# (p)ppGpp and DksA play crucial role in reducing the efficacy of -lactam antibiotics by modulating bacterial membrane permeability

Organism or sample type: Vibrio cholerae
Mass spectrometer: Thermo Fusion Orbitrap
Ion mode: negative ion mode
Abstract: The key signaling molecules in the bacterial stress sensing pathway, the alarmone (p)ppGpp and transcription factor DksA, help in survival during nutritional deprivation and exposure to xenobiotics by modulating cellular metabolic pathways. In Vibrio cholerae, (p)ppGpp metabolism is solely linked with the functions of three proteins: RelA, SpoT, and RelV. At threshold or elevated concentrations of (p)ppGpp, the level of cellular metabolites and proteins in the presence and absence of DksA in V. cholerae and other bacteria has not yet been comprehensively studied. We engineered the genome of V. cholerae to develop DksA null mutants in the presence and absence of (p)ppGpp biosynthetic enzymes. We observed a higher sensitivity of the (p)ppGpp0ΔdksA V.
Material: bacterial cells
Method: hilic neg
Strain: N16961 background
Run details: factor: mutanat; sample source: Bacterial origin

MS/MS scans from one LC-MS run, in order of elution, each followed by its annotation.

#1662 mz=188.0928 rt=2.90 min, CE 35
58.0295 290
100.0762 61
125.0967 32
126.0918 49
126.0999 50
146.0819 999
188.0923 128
Ion C8H14NO4-, likely [M-H]- of C8H15NO4; structure open. Class: Carboxylic acids and derivatives. (p = 0.99).
Annotated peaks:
58.0295 C2H4NO- (C6H10O3 lost)
100.0762 C5H10NO- (C3H4O3 lost)
126.0918 C7H12NO- (CH2O3 lost)
146.0819 C6H12NO3- (C2H2O lost)
188.0923 C8H14NO4- (precursor)

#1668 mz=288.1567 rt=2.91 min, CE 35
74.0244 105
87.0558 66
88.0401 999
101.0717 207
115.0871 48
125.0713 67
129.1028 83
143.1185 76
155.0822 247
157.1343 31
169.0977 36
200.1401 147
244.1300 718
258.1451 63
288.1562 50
Ion C12H22N3O5-, likely [M-H]- of C12H23N3O5; structure open. (p = 0.99).
Annotated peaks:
74.0244 C2H4NO2-
87.0558 C3H7N2O-
88.0401 C3H6NO2-
101.0717 C4H9N2O- (C8H13NO4 lost)
115.0871 C5H11N2O- (C7H11NO4 lost)
125.0713 C6H9N2O- (C6H13NO4 lost)
129.1028 C6H13N2O- (C6H9NO4 lost)
143.1185 C7H15N2O- (C5H7NO4 lost)
155.0822 C7H11N2O2- (C5H11NO3 lost)
200.1401 C9H18N3O2- (C3H4O3 lost)
244.1300 C10H18N3O4- (C2H4O lost)
258.1451 C11H20N3O4- (CH2O lost)
288.1562 C12H22N3O5- (precursor)

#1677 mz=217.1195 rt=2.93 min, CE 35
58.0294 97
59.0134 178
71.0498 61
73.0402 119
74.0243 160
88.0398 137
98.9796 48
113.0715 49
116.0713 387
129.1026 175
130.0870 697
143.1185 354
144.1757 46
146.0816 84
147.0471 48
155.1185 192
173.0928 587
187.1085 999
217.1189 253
Ion formula C9H17N2O4-; adduct and structure open. (p = 1.00).
Annotated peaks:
58.0294 C2H4NO- (C7H13NO3 lost)
59.0134 C2H3O2- (C7H14N2O2 lost)
71.0498 C4H7O- (C5H10N2O3 lost)
73.0402 C2H5N2O- (C7H12O3 lost)
74.0243 C2H4NO2- (C7H13NO2 lost)
88.0398 C3H6NO2- (C6H11NO2 lost)
113.0715 C5H9N2O- (C4H8O3 lost)
116.0713 C5H10NO2- (C4H7NO2 lost)
129.1026 C6H13N2O- (C3H4O3 lost)
130.0870 C6H12NO2- (C3H5NO2 lost)
143.1185 C7H15N2O- (C2H2O3 lost)
146.0816 C6H12NO3- (C3H5NO lost)
155.1185 C8H15N2O- (CH2O3 lost)
173.0928 C7H13N2O3- (C2H4O lost)
187.1085 C8H15N2O3- (CH2O lost)
217.1189 C9H17N2O4- (precursor)

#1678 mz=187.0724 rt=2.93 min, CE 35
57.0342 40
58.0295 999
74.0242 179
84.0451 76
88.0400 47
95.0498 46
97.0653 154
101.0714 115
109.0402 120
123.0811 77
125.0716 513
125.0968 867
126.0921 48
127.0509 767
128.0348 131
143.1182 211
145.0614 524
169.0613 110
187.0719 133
Ion formula C7H11N2O4-; adduct and structure open. Class: Carboxylic acids and derivatives. (p = 1.00).
Annotated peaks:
57.0342 C3H5O- (C4H6N2O3 lost)
58.0295 C2H4NO- (C5H7NO3 lost)
74.0242 C2H4NO2- (C5H7NO2 lost)
84.0451 C4H6NO- (C3H5NO3 lost)
88.0400 C3H6NO2- (C4H5NO2 lost)
95.0498 C6H7O- (CH4N2O3 lost)
97.0653 C6H9O- (CH2N2O3 lost)
101.0714 C4H9N2O- (C3H2O3 lost)
109.0402 C5H5N2O- (C2H6O3 lost)
125.0716 C6H9N2O- (CH2O3 lost)
127.0509 C5H7N2O2- (C2H4O2 lost)
128.0348 C5H6NO3- (C2H5NO lost)
145.0614 C5H9N2O3- (C2H2O lost)
169.0613 C7H9N2O3- (H2O lost)
187.0719 C7H11N2O4- (precursor)

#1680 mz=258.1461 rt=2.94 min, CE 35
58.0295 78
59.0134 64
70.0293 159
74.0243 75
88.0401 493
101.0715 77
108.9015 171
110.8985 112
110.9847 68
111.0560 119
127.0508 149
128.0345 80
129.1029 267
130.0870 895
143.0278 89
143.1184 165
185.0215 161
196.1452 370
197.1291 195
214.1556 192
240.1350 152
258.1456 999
Ion formula C11H20N3O4-; adduct and structure open. Class: Carboxylic acids and derivatives. (p = 1.00).
Annotated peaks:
58.0295 C2H4NO-
59.0134 C2H3O2- (C9H17N3O2 lost)
70.0293 C3H4NO- (C8H16N2O3 lost)
74.0243 C2H4NO2- (C9H16N2O2 lost)
88.0401 C3H6NO2- (C8H14N2O2 lost)
101.0715 C4H9N2O- (C7H11NO3 lost)
111.0560 C5H7N2O- (C6H13NO3 lost)
127.0508 C5H7N2O2- (C6H13NO2 lost)
128.0345 C5H6NO3- (C6H14N2O lost)
129.1029 C6H13N2O- (C5H7NO3 lost)
130.0870 C6H12NO2- (C5H8N2O2 lost)
143.1184 C7H15N2O- (C4H5NO3 lost)
196.1452 C10H18N3O- (CH2O3 lost)
197.1291 C10H17N2O2- (CH3NO2 lost)
214.1556 C10H20N3O2- (CO2 lost)
240.1350 C11H18N3O3- (H2O lost)
258.1456 C11H20N3O4- (precursor)

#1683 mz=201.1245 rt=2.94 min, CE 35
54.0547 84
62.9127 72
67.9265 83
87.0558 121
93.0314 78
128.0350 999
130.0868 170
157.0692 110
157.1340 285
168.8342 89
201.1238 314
Ion C9H17N2O3-, likely [M-H]- of C9H18N2O3; structure open. Class: Carboxylic acids and derivatives. (p = 0.90).
Annotated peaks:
87.0558 C3H7N2O- (C6H10O2 lost)
128.0350 C5H6NO3- (C4H11N lost)
130.0868 C6H12NO2- (C3H5NO lost)
157.1340 C8H17N2O- (CO2 lost)
201.1238 C9H17N2O3- (precursor)

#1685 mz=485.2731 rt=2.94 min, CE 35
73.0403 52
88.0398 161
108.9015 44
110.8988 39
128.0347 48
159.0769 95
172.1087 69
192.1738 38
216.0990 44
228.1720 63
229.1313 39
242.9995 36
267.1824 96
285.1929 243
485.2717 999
Ion C21H37N6O7-, likely [M-H]- of C21H38N6O7; structure open. (p = 0.91).
Annotated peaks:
73.0403 C2H5N2O-
88.0398 C3H6NO2-
128.0347 C5H6NO3-
159.0769 C6H11N2O3-
172.1087 C7H14N3O2-
216.0990 C8H14N3O4-
267.1824 C13H23N4O2-
285.1929 C13H25N4O3-
485.2717 C21H37N6O7- (precursor)

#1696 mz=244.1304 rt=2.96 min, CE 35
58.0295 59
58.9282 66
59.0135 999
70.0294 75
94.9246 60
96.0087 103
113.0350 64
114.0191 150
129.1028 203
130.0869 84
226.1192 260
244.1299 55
Ion formula C10H18N3O4-; adduct and structure open. Class: Carboxylic acids and derivatives. (p = 0.99).
Annotated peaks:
58.0295 C2H4NO- (C8H14N2O3 lost)
59.0135 C2H3O2- (C8H15N3O2 lost)
70.0294 C3H4NO- (C7H14N2O3 lost)
96.0087 C4H2NO2- (C6H16N2O2 lost)
113.0350 C4H5N2O2- (C6H13NO2 lost)
114.0191 C4H4NO3- (C6H14N2O lost)
129.1028 C6H13N2O- (C4H5NO3 lost)
130.0869 C6H12NO2- (C4H6N2O2 lost)
226.1192 C10H16N3O3- (H2O lost)
244.1299 C10H18N3O4- (precursor)

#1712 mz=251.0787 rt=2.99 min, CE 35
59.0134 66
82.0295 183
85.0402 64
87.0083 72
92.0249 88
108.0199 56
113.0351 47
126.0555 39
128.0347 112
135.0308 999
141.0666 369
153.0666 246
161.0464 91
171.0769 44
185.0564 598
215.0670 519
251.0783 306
Ion C10H11N4O4-, likely [M-H]- of C10H12N4O4; structure open. (p = 1.00).
Possible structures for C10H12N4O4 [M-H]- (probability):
Deoxyinosine, O=c1[nH]cnc2c1ncn2C1CC(O)C(CO)O1 (0.26)
none of these (0.74)
Annotated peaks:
59.0134 C2H3O2- (C8H8N4O2 lost)
82.0295 C4H4NO- (C6H7N3O3 lost)
85.0402 C3H5N2O- (C7H6N2O3 lost)
87.0083 C3H3O3- (C7H8N4O lost)
92.0249 C4H2N3- (C6H9NO4 lost)
108.0199 C4H2N3O- (C6H9NO3 lost)
113.0351 C4H5N2O2- (C6H6N2O2 lost)
128.0347 C5H6NO3- (C5H5N3O lost)
135.0308 C5H3N4O- (C5H8O3 lost)
141.0666 C6H9N2O2- (C4H2N2O2 lost)
153.0666 C7H9N2O2- (C3H2N2O2 lost)
161.0464 C7H5N4O- (C3H6O3 lost)
185.0564 C7H9N2O4- (C3H2N2 lost)
251.0783 C10H11N4O4- (precursor)

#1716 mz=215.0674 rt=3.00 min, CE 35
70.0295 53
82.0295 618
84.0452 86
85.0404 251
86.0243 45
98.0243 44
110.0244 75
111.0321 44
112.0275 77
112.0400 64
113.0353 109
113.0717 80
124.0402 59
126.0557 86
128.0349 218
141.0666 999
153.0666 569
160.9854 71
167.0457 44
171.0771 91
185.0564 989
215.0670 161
Ion formula C8H11N2O5-; adduct and structure open. Class: Carboxylic acids and derivatives. (p = 1.00).
Annotated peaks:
70.0295 C3H4NO- (C5H7NO4 lost)
82.0295 C4H4NO- (C4H7NO4 lost)
84.0452 C4H6NO- (C4H5NO4 lost)
85.0404 C3H5N2O- (C5H6O4 lost)
86.0243 C3H4NO2- (C5H7NO3 lost)
98.0243 C4H4NO2- (C4H7NO3 lost)
110.0244 C5H4NO2- (C3H7NO3 lost)
112.0400 C5H6NO2- (C3H5NO3 lost)
113.0353 C4H5N2O2- (C4H6O3 lost)
113.0717 C5H9N2O- (C3H2O4 lost)
124.0402 C6H6NO2- (C2H5NO3 lost)
126.0557 C6H8NO2- (C2H3NO3 lost)
128.0349 C5H6NO3- (C3H5NO2 lost)
141.0666 C6H9N2O2- (C2H2O3 lost)
153.0666 C7H9N2O2- (CH2O3 lost)
167.0457 C7H7N2O3- (CH4O2 lost)
171.0771 C7H11N2O3- (CO2 lost)
185.0564 C7H9N2O4- (CH2O lost)
215.0670 C8H11N2O5- (precursor)

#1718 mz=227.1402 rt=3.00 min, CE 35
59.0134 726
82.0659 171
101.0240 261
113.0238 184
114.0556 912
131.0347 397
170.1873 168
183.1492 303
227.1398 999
Ion C11H19N2O3-, likely [M-H]- of C11H20N2O3; structure open. (p = 0.90).
Possible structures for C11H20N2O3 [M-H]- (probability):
H-Ile-Pro-OH, CCC(C)C(N)C(=O)N1CCCC1C(=O)O (0.06)
Leucylproline, CC(C)CC(N)C(=O)N1CCCC1C(=O)O (0.06)
none of these (0.88)
Annotated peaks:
59.0134 C2H3O2- (C9H16N2O lost)
82.0659 C5H8N- (C6H11NO3 lost)
101.0240 C4H5O3- (C7H14N2 lost)
113.0238 C5H5O3- (C6H14N2 lost)
114.0556 C5H8NO2- (C6H11NO lost)
183.1492 C10H19N2O- (CO2 lost)
227.1398 C11H19N2O3- (precursor)

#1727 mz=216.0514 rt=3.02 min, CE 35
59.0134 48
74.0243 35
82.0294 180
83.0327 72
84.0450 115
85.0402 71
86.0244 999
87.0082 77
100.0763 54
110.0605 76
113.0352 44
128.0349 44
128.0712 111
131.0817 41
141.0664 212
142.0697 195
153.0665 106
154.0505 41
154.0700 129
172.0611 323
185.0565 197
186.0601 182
Ion C8H10NO6-, likely [M-H]- of C8H11NO6; structure open. (p = 0.99).
Possible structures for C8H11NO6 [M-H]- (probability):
2-(2-oxopropanoylamino)pentanedioic acid, CC(=O)C(=O)NC(CCC(=O)O)C(=O)O (0.14)
O=C(O)CCCNC(=O)C(=O)CC(=O)O (in silico) (0.04)
none of these (0.82)
Annotated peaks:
59.0134 C2H3O2- (C6H7NO4 lost)
82.0294 C4H4NO- (C4H6O5 lost)
84.0450 C4H6NO- (C4H4O5 lost)
86.0244 C3H4NO2- (C5H6O4 lost)
87.0082 C3H3O3- (C5H7NO3 lost)
100.0763 C5H10NO- (C3O5 lost)
110.0605 C6H8NO- (C2H2O5 lost)
128.0349 C5H6NO3- (C3H4O3 lost)
128.0712 C6H10NO2- (C2O4 lost)
154.0505 C7H8NO3- (CH2O3 lost)
172.0611 C7H10NO4- (CO2 lost)

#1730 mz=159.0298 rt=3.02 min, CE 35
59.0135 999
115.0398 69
Ion formula C6H7O5-; adduct and structure open. (p = 1.00).
Annotated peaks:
59.0135 C2H3O2- (C4H4O3 lost)
115.0398 C5H7O3- (CO2 lost)

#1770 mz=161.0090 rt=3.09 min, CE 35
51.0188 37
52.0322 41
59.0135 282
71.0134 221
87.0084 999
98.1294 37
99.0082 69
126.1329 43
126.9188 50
Ion formula C5H5O6-; adduct and structure open. (p = 1.00).
Annotated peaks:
59.0135 C2H3O2- (C3H2O4 lost)
71.0134 C3H3O2- (C2H2O4 lost)
87.0084 C3H3O3- (C2H2O3 lost)
99.0082 C4H3O3- (CH2O3 lost)

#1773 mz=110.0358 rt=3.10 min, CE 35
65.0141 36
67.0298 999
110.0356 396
Ion C4H4N3O-, likely [M-H]- of C4H5N3O; structure open. (p = 0.96).
Possible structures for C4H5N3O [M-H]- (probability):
Cytosine, N=c1ccnc(O)[nH]1 (0.15)
Isocytosine, Nc1nc(=O)cc[nH]1 (0.08)
none of these (0.77)
Annotated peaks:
67.0298 C3H3N2- (HNCO lost)
110.0356 C4H4N3O- (precursor)

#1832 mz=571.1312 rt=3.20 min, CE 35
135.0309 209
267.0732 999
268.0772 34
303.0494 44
Ion formula C20H24ClN8O10-; adduct and structure open. This ion alone may not settle the call. (p = 0.97).
Annotated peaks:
135.0309 C5H3N4O-

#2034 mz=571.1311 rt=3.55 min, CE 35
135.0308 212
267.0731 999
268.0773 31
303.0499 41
Ion formula C20H24ClN8O10-; adduct and structure open. This ion alone may not settle the call. (p = 0.97).
Annotated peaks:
135.0308 C5H3N4O-

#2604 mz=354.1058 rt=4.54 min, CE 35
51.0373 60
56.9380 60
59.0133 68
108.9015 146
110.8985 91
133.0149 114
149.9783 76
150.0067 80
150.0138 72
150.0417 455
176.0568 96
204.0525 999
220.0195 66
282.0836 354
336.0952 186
Ion C13H16N5O7-, likely [M-H]- of C13H17N5O7; structure open. Class: Purine nucleosides. (p = 0.96).
Possible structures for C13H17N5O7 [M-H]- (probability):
CC1(O)Nc2nc3c(ncn3C3OC(CO)C(O)C3O)c(=O)n2C1O (0.12)
CC(=O)C(O)Nc1nc2c(ncn2C2OC(CO)C(O)C2O)c(=O)[nH]1 (in silico) (0.06)
CC1(O)C(O)Nc2nc3c(ncn3C3OC(CO)C(O)C3O)c(=O)n21 (0.03)
none of these (0.79)
Annotated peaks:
59.0133 C2H3O2-
150.0417 C5H4N5O-
204.0525 C8H6N5O2- (C5H10O5 lost)
220.0195 C5H6N3O7- (C8H10N2 lost)
282.0836 C10H12N5O5- (C3H4O2 lost)

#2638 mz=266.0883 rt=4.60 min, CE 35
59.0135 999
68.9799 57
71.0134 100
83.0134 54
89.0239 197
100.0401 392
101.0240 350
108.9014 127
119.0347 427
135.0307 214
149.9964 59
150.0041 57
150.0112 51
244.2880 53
Neutral formula C8H15NO6 ([M+HCOO]-); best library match N-acetylglucosamine, SMILES CC(O)=NC1C(O)OC(CO)C(O)C1O. The isomer N-Acetyl-D-Mannosamine (CC(=O)NC(C=O)C(O)C(O)C(O)CO) fits about as well. Belongs to Organic oxygen compounds / Organooxygen compounds.
Annotated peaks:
59.0135 C2H3O2-
71.0134 C3H3O2- (C6H13NO6 lost)
83.0134 C4H3O2- (C5H13NO6 lost)
89.0239 C3H5O3- (C6H11NO5 lost)
100.0401 C4H6NO2- (C5H10O6 lost)
101.0240 C4H5O3- (C5H11NO5 lost)
119.0347 C4H7O4- (C5H9NO4 lost)

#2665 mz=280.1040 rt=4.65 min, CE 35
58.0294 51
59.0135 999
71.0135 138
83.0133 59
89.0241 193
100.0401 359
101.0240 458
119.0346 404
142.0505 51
Ion formula C10H18NO8-; adduct and structure open. (p = 1.00).
Annotated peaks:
58.0294 C2H4NO-
59.0135 C2H3O2-
71.0135 C3H3O2-
83.0133 C4H3O2- (C6H15NO6 lost)
89.0241 C3H5O3- (C7H13NO5 lost)
100.0401 C4H6NO2- (C6H12O6 lost)
101.0240 C4H5O3- (C6H13NO5 lost)
119.0346 C4H7O4- (C6H11NO4 lost)
142.0505 C6H8NO3- (C4H10O5 lost)

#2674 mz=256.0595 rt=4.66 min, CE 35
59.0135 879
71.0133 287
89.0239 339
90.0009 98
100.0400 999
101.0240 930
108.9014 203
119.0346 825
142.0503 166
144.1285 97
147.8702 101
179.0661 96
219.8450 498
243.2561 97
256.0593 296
Ion C8H15ClNO6-, likely [M+Cl]- of C8H15NO6; structure open. Class: Organooxygen compounds. (p = 0.96).
Possible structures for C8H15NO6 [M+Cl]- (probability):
N-acetylglucosamine, CC(=O)NC1C(O)OC(CO)C(O)C1O (0.30)
N-Acetyl-D-Mannosamine, CC(=O)NC(C=O)C(O)C(O)C(O)CO (0.09)
none of these (0.61)
Annotated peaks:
59.0135 C2H3O2- (C6H12ClNO4 lost)
71.0133 C3H3O2- (C5H12ClNO4 lost)
89.0239 C3H5O3- (C5H10ClNO3 lost)
100.0400 C4H6NO2- (C4H9ClO4 lost)
101.0240 C4H5O3- (C4H10ClNO3 lost)
119.0346 C4H7O4- (C4H8ClNO2 lost)
142.0503 C6H8NO3- (C2H7ClO3 lost)
256.0593 C8H15ClNO6- (precursor)

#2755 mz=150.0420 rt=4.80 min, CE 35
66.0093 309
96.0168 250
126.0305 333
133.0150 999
Ion formula C5H4N5O-; adduct and structure open. Class: Imidazopyrimidines. Possibly formed in the source. (p = 0.99)

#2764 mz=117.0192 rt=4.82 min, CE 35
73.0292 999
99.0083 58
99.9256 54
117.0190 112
Ion formula C4H5O4-; adduct and structure open. (p = 1.00).
Annotated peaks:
73.0292 C3H5O2- (CO2 lost)
99.0083 C4H3O3- (H2O lost)
117.0190 C4H5O4- (precursor)

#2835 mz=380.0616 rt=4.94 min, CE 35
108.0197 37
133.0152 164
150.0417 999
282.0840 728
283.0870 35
Best formula C10H16N5O9P as [M-H]-; not identified further.
Annotated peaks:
150.0417 C5H4N5O-
282.0840 C10H12N5O5- (H3PO4 lost)

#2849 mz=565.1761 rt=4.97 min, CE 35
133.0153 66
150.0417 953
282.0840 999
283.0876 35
Ion formula C20H25N10O10-; adduct and structure open. (p = 0.99).
Annotated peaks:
150.0417 C5H4N5O-
